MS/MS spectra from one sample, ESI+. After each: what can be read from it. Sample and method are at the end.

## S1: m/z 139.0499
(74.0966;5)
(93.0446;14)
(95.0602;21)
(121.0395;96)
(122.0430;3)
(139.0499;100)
[M+H]+ of Urocanic acid (C6H6N2O2); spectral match. C(=CC(=O)O)c1c[nH]cn1. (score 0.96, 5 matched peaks). Retention time: 0.3 min.
Peaks:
  93.0446 C5H5N2+
  95.0602 C5H7N2+
  121.0395 C6H5N2O+
  139.0499 C6H7N2O2+ (precursor)

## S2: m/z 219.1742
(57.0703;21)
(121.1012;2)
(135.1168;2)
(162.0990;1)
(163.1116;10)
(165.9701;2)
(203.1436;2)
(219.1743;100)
C15H23O+; most likely C15H22O as [M+H]+. No structure assigned. (p = 0.92). Retention time: 6.6 min.
Chance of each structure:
  3,5-Di-tert-butylbenzaldehyde, CC(C)(C)c1cc(C=O)cc(C(C)(C)C)c1 as [M+H]+ (0.35)
  3,5-Di-tert-butyl-4-hydroxybenzyl alcohol, CC(C)(C)c1cc(CO)cc(C(C)(C)C)c1O as [M+H-H2O]+ (0.08)
  other (0.57)
Peaks:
  57.0703 C4H9+
  121.1012 C9H13+
  135.1168 C10H15+
  163.1116 C11H15O+
  203.1436 C14H19O+
  219.1743 C15H23O+ (precursor)

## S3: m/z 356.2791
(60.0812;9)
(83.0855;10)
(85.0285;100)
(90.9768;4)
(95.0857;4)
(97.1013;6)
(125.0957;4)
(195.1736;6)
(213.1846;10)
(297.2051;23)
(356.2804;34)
CAR 13:1, C20H37NO4, [M+H]+; acylcarnitine by its class-specific fragments. Retention time: 5.3 min.
Peaks:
  60.0812 C3H10N+
  83.0855 C6H11+
  85.0285 C4H5O2+
  95.0857 C7H11+
  97.1013 C7H13+
  195.1736 C13H23O+
  213.1846 C13H25O2+
  297.2051 C17H29O4+
  356.2804 C20H38NO4+ (precursor)

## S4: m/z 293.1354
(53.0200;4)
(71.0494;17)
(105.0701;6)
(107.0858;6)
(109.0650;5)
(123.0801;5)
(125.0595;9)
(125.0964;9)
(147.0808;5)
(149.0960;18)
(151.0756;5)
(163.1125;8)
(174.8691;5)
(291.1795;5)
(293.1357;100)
Ion formula C14H22NaO5+; adduct and structure open. Another ion of the same compound would help confirm this. (p = 0.94). Retention time: 3.5 min.
Peaks:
  71.0494 C4H7O+
  105.0701 C8H9+
  107.0858 C8H11+
  109.0650 C7H9O+
  123.0801 C8H11O+
  125.0595 C7H9O2+
  125.0964 C8H13O+
  147.0808 C10H11O+
  149.0960 C10H13O+
  151.0756 C9H11O2+
  163.1125 C11H15O+
  293.1357 C14H22NaO5+ (precursor)

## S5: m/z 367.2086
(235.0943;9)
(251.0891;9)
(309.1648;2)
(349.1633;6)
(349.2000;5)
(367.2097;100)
C18H32NaO6+; most likely C18H32O6 as [M+Na]+. No structure assigned. (p = 0.98). Retention time: 3.0 min.
Peaks:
  235.0943 C11H16NaO4+
  251.0891 C11H16NaO5+
  367.2097 C18H32NaO6+ (precursor)

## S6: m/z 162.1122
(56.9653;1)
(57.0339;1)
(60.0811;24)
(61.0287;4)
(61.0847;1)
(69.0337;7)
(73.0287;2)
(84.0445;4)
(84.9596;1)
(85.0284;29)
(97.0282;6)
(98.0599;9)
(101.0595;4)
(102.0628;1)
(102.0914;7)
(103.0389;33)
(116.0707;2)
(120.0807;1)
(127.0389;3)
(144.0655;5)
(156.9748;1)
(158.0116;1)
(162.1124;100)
Ion formula C7H16NO3+; adduct and structure open. (p = 1.00). Retention time: 0.3 min.
Peaks:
  57.0339 C3H5O+
  60.0811 C3H10N+
  61.0287 C2H5O2+
  69.0337 C4H5O+
  73.0287 C3H5O2+
  84.0445 C4H6NO+
  85.0284 C4H5O2+
  98.0599 C5H8NO+
  101.0595 C5H9O2+
  102.0914 C5H12NO+
  103.0389 C4H7O3+
  116.0707 C5H10NO2+
  162.1124 C7H16NO3+ (precursor)

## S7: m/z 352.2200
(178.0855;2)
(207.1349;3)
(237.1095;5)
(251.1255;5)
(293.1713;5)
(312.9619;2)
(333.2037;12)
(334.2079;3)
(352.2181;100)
Unknown. Retention time: 3.5 min.

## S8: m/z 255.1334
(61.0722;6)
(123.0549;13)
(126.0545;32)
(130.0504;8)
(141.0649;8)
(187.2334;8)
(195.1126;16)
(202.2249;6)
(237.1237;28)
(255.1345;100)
Ion formula C12H19N2O4+; adduct and structure open. (p = 0.95). Retention time: 0.4 min.
Chance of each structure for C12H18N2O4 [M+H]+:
  Pyridosine, Cc1cc(=O)c(O)cn1CCCCC(N)C(=O)O (0.12)
  other (0.88)
Peaks:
  123.0549 C6H7N2O+
  126.0545 C6H8NO2+
  130.0504 C5H8NO3+
  141.0649 C6H9N2O2+
  195.1126 C10H15N2O2+
  237.1237 C12H17N2O3+
  255.1345 C12H19N2O4+ (precursor)

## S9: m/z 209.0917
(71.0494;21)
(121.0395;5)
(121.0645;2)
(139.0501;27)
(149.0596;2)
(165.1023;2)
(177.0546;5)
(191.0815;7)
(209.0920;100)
C10H13N2O3+; most likely C10H12N2O3 as [M+H]+. No structure assigned. (p = 0.94). Retention time: 0.4 min.
Chance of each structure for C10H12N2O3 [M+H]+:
  2-(butanoylamino)pyridine-3-carboxylic acid, CCCC(=O)Nc1ncccc1C(=O)O (0.45)
  2-(2-methylpropanoylamino)pyridine-3-carboxylic acid, CC(C)C(=O)Nc1ncccc1C(=O)O (0.17)
  other (0.38)
Peaks:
  71.0494 C4H7O+
  121.0395 C6H5N2O+
  121.0645 C8H9O+
  139.0501 C6H7N2O2+
  149.0596 C9H9O2+
  165.1023 C9H13N2O+
  191.0815 C10H11N2O2+
  209.0920 C10H13N2O3+ (precursor)

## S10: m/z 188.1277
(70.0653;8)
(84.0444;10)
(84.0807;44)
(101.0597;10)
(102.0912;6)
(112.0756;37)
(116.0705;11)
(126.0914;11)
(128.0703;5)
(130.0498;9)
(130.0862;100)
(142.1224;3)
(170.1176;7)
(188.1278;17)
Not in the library, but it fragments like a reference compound (CCNC(C(=O)O)C(C)OC(C)=O) offset by -1.9793 = +CH2 -O. Formula C9H17NO3, [M+H]+. The formula is firmer than the structure. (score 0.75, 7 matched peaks). Retention time: 0.3 min.
Peaks:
  84.0807 C5H10N+
  102.0912 C5H12NO+
  112.0756 C6H10NO+
  126.0914 C7H12NO+
  128.0703 C6H10NO2+
  130.0862 C6H12NO2+
  142.1224 C8H16NO+
  170.1176 C9H16NO2+
  188.1278 C9H18NO3+ (precursor)

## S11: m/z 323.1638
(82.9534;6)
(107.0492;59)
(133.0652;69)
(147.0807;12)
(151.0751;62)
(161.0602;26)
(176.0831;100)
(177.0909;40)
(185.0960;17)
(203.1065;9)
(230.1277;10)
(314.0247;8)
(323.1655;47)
Precursor ion composition C21H23O3+; no structure assigned. Retention time: 5.6 min.
Peaks:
  107.0492 C7H7O+
  133.0652 C9H9O+
  147.0807 C10H11O+
  151.0751 C9H11O2+
  161.0602 C10H9O2+
  176.0831 C11H12O2+•
  177.0909 C11H13O2+
  185.0960 C13H13O+
  203.1065 C13H15O2+
  323.1655 C21H23O3+ (precursor)

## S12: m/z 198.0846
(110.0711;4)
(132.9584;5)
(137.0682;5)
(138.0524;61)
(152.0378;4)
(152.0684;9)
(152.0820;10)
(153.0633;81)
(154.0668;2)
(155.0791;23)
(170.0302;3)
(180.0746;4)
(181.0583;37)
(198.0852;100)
Neutral formula C6H13N3O3 ([M+Na]+); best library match Citrulline, SMILES C(N)(=O)NCCCC(N)C(=O)O. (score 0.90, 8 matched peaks). Retention time: 0.3 min.
Peaks:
  137.0682 C5H10N2NaO+
  138.0524 C5H9NNaO2+
  153.0633 C5H10N2NaO2+
  155.0791 C5H12N2NaO2+
  180.0746 C6H11N3NaO2+
  181.0583 C6H10N2NaO3+
  198.0852 C6H13N3NaO3+ (precursor)

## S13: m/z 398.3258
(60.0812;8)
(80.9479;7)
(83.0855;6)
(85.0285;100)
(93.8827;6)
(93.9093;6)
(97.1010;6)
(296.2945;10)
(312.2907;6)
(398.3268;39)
Ion formula C23H44NO4+; adduct and structure open. (p = 1.00). Retention time: 6.2 min.
Peaks:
  60.0812 C3H10N+
  83.0855 C6H11+
  85.0285 C4H5O2+
  97.1010 C7H13+
  296.2945 C19H38NO+
  398.3268 C23H44NO4+ (precursor)

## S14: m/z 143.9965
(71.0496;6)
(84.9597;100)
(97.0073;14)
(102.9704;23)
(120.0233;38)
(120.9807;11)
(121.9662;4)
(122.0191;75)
No confident match or formula. Retention time: 3.5 min.

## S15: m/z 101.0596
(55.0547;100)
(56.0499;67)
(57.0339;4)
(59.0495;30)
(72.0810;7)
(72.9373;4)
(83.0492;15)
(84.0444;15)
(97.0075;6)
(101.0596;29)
C5H9O2+; most likely C5H8O2 as [M+H]+. No structure assigned. (p = 0.98). Retention time: 0.3 min.
Chance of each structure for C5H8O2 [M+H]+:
  5-valerolactone, O=C1CCCCO1 (0.25)
  4-pentenoic acid, C=CCCC(=O)O (0.05)
  Gamma-Valerolactone, CC1CCC(=O)O1 (0.05)
  Glutaraldehyde, O=CCCCC=O (0.03)
  other (0.62)
Peaks:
  55.0547 C4H7+
  59.0495 C3H7O+
  83.0492 C5H7O+
  101.0596 C5H9O2+ (precursor)

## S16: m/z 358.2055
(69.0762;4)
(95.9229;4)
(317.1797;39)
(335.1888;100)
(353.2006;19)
No confident match or formula. Retention time: 6.3 min.

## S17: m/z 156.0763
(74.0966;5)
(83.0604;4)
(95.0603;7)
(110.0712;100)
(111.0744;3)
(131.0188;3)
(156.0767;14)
[M+H]+, C6H9N3O2, NC(Cc1cnc[nH]1)C(=O)O, histidine [level 2]. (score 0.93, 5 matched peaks). Retention time: 0.2 min.
Peaks:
  83.0604 C4H7N2+ (piece *Cc1cnc[nH]1)
  95.0603 C5H7N2+
  110.0712 C5H8N3+ histidine immonium
  156.0767 C6H10N3O2+ (precursor)

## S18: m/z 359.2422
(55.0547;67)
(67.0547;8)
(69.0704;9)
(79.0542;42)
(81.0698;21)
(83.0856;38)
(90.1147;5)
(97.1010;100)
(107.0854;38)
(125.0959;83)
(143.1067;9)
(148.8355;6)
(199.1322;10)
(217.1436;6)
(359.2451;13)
Formula C19H34O6 ([M+H]+), rings plus double bonds: 3. No structure assigned. Retention time: 4.2 min.
Peaks:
  55.0547 C4H7+
  67.0547 C5H7+
  69.0704 C5H9+
  79.0542 C6H7+
  81.0698 C6H9+
  83.0856 C6H11+
  97.1010 C7H13+
  107.0854 C8H11+
  125.0959 C8H13O+
  143.1067 C8H15O2+
  199.1322 C11H19O3+
  217.1436 C11H21O4+
  359.2451 C19H35O6+ (precursor)

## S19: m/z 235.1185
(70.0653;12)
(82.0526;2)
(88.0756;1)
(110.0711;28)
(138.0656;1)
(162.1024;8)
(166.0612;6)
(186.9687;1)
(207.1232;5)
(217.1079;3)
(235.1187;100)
Cyclo(his-pro), C11H14N4O2, [M+H]+, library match (level 2). SMILES O=C1NC(Cc2cnc[nH]2)C(=O)N2CCCC12. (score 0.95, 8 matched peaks). Retention time: 0.3 min.
Peaks:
  70.0653 C4H8N+
  110.0711 C5H8N3+
  138.0656 C6H8N3O+
  162.1024 C9H12N3+
  166.0612 C7H8N3O2+
  207.1232 C10H15N4O+
  217.1079 C11H13N4O+
  235.1187 C11H15N4O2+ (precursor)

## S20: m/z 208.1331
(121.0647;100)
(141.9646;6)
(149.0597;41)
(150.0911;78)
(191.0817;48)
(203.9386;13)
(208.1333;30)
Ion formula C12H18NO2+; adduct and structure open. (p = 0.97). Retention time: 0.5 min.
Peaks:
  121.0647 C8H9O+
  149.0597 C9H9O2+
  150.0911 C9H12NO+
  208.1333 C12H18NO2+ (precursor)

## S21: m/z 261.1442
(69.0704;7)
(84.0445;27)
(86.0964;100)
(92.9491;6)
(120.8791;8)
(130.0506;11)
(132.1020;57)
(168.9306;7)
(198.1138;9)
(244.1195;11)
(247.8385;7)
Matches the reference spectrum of gamma-Glutamylleucine. Formula C11H20N2O5, ion [M+H]+, structure O=C(O)C(N)CCC(O)=NC(CC(C)C)C(=O)O. A positional isomer or stereoisomer could give the same spectrum. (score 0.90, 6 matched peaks). Retention time: 0.9 min.
Peaks:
  84.0445 C4H6NO+
  86.0964 C5H12N+
  130.0506 C5H8NO3+
  132.1020 C6H14NO2+

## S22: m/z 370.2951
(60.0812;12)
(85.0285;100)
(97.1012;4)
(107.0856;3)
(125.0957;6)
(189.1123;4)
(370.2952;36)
acylcarnitine; CAR 14:1; C21H39NO4; [M+H]+. Retention time: 5.6 min.
Peaks:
  60.0812 C3H10N+
  85.0285 C4H5O2+
  97.1012 C7H13+
  125.0957 C8H13O+
  370.2952 C21H40NO4+ (precursor)

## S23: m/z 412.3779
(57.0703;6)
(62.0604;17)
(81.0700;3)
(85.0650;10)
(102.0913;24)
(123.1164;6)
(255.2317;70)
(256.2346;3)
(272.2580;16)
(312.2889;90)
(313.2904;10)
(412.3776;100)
C25H50NO3+; most likely C25H49NO3 as [M+H]+. No structure assigned. (p = 0.89). Retention time: 6.4 min.
Chance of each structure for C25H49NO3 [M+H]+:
  CCCCCCCCCCCCCC(=O)OCCN1C(C)(C)CC(O)CC1(C)C (in silico) (0.18)
  other (0.82)
Peaks:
  57.0703 C4H9+
  62.0604 C2H8NO+
  85.0650 C5H9O+
  102.0913 C5H12NO+
  123.1164 C9H15+
  255.2317 C16H31O2+
  272.2580 C16H34NO2+
  312.2889 C19H38NO2+
  412.3776 C25H50NO3+ (precursor)

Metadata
Organism: Homo sapiens
Mass spectrometer: Q Exactive
Study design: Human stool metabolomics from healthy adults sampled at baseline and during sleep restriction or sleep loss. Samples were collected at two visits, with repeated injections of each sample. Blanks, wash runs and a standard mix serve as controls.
Sample metadata: method: C18 reverse phase, positive mode, Q Exactive; time: visit 1; treatment: baseline (normal sleep); extract: ethanol-water (9:1); material: stool
Data set: ONR Primary - Stool
